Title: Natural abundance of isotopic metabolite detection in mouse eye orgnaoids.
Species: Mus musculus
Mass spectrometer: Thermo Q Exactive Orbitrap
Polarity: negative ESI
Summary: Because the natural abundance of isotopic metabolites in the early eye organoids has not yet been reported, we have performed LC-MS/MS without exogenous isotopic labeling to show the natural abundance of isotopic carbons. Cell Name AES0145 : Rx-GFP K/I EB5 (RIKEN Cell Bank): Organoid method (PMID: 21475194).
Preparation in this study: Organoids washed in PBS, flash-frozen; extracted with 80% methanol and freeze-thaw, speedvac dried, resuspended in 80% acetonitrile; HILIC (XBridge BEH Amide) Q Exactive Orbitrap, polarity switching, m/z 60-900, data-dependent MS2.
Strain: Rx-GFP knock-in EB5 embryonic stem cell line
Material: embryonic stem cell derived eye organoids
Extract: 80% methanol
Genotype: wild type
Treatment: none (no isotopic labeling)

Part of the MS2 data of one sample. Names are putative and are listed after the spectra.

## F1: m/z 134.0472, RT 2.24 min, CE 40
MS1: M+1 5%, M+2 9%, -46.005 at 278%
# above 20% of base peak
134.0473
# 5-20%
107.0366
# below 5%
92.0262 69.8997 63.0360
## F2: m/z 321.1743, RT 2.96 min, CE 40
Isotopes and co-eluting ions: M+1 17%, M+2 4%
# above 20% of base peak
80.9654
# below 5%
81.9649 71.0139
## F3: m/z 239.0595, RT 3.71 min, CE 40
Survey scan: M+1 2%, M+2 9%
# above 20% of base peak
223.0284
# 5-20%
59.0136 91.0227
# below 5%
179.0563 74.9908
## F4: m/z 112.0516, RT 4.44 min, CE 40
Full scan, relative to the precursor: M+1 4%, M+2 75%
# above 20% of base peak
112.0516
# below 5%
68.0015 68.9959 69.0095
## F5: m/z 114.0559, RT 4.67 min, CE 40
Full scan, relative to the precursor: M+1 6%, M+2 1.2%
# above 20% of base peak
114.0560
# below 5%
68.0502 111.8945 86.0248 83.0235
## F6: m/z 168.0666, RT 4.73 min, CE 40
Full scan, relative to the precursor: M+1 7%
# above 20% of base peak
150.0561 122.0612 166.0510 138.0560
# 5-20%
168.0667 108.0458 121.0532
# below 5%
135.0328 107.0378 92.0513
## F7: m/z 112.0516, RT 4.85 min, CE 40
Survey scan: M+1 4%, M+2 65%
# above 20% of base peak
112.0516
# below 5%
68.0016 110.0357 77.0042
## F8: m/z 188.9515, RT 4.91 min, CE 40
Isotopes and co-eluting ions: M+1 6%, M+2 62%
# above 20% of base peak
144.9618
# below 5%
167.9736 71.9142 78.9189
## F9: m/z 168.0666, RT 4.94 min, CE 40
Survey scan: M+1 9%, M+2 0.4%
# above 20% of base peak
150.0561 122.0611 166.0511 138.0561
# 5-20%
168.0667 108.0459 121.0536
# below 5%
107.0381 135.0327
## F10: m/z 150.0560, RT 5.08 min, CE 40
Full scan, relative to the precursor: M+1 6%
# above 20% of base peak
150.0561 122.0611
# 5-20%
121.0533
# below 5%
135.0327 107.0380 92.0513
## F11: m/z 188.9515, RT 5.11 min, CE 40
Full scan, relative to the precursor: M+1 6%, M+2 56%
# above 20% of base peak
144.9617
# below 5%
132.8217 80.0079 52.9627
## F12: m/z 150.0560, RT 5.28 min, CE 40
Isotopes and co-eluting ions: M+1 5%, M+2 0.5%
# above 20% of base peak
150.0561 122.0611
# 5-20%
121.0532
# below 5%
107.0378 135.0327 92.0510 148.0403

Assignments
F1 (134.0472): Ion formula C5H4N5-; adduct and structure open.
Annotated peaks: 92.0262 = C4H2N3- (CH2N2 lost) | 107.0366 = C4H3N4- (HCN lost) | 134.0473 = C5H4N5- precursor
F2 (321.1743): Likely formula C15H30O5S ([M-H]-, ion C15H29O5S-). Class: Fatty Acyls.
Possible structures for C15H30O5S [M-H]- (probability): 3-dodecoxy-3-oxopropane-1-sulfonic acid, CCCCCCCCCCCCOC(=O)CCS(=O)(=O)O, p=48% | something else, p=52%
Annotated peaks: 80.9654 = HO3S-
F3 (239.0595): Formula only (level 4): C8H16O6S, [M-H]-.
Annotated peaks: 59.0136 = C2H3O2- | 91.0227 = C3H7OS- | 223.0284 = C7H11O6S- (CH4 lost)
F4 (112.0516): Likely formula C4H7N3O ([M-H]-, ion C4H6N3O-). Estimated probability 0.98.
Possible structures for C4H7N3O [M-H]- (probability): 3-cyano-1,1-dimethylurea, CN(C)C(=O)NC#N, p=12% | Creatinine, CN1CC(=O)NC1=N, p=12% | something else, p=76%
Annotated peaks: 68.0015 = C2N2O-• | 69.0095 = C2HN2O- (C2H5N lost) | 112.0516 = C4H6N3O- precursor
F5 (114.0559): Ion formula C5H8NO2-; adduct and structure open. Estimated probability 1.00.
Annotated peaks: 68.0502 = C4H6N- (CH2O2 lost) | 86.0248 = C3H4NO2- (C2H4 lost) | 114.0560 = C5H8NO2- precursor
F6 (168.0666): Putatively pyridoxine (C8H11NO3, [M-H]-): Cc1ncc(CO)c(CO)c1O. Class: Organoheterocyclic compounds / Pyridines and derivatives.
Annotated peaks: 108.0458 = C6H6NO- (C2H4O2 lost) | 122.0612 = C7H8NO- (CH2O2 lost) | 138.0560 = C7H8NO2- (CH2O lost) | 150.0561 = C8H8NO2- (H2O lost) | 168.0667 = C8H10NO3- precursor
F7 (112.0516): Likely formula C4H7N3O ([M-H]-, ion C4H6N3O-).
Annotated peaks: 68.0016 = C2N2O-• | 112.0516 = C4H6N3O- precursor
F8 (188.9515): Likely formula C7H4Cl2O2 ([M-H]-, ion C7H3Cl2O2-). Estimated probability 0.99.
Possible structures for C7H4Cl2O2 [M-H]- (probability): 2,4-Dichlorobenzoic acid, O=C(O)c1ccc(Cl)cc1Cl, p=37% | 2,5-dichlorobenzoic acid, O=C(O)c1cc(Cl)ccc1Cl, p=15% | 3,4-dichlorobenzoic acid, O=C(O)c1ccc(Cl)c(Cl)c1, p=14% | something else, p=34%
Annotated peaks: 144.9618 = C6H3Cl2- (CO2 lost)
F9 (168.0666): [M-H]- of pyridoxine (C8H11NO3); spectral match. Cc1ncc(CO)c(CO)c1O No standard was run, so an isomer is possible. Class: Organoheterocyclic compounds > Pyridines and derivatives.
Annotated peaks: 108.0459 = C6H6NO- (C2H4O2 lost) | 122.0611 = C7H8NO- (CH2O2 lost) | 138.0561 = C7H8NO2- (CH2O lost) | 150.0561 = C8H8NO2- (H2O lost) | 168.0667 = C8H10NO3- precursor
F10 (150.0560): Ion formula C8H8NO2-; adduct and structure open. Estimated probability 1.00.
Annotated peaks: 92.0513 = C6H6N- (C2H2O2 lost) | 121.0533 = C7H7NO-• | 122.0611 = C7H8NO- (CO lost) | 150.0561 = C8H8NO2- precursor
F11 (188.9515): Likely formula C7H4Cl2O2 ([M-H]-, ion C7H3Cl2O2-). Estimated probability 0.93.
Possible structures for C7H4Cl2O2 [M-H]- (probability): 2,4-Dichlorobenzoic acid, O=C(O)c1ccc(Cl)cc1Cl, p=37% | 2,5-dichlorobenzoic acid, O=C(O)c1cc(Cl)ccc1Cl, p=13% | 3,4-dichlorobenzoic acid, O=C(O)c1ccc(Cl)c(Cl)c1, p=13% | something else, p=37%
Annotated peaks: 144.9617 = C6H3Cl2- (CO2 lost)
F12 (150.0560): Ion formula C8H8NO2-; adduct and structure open. Estimated probability 1.00.
Annotated peaks: 92.0510 = C6H6N- (C2H2O2 lost) | 107.0378 = C6H5NO-• | 121.0532 = C7H7NO-• | 122.0611 = C7H8NO- (CO lost) | 150.0561 = C8H8NO2- precursor
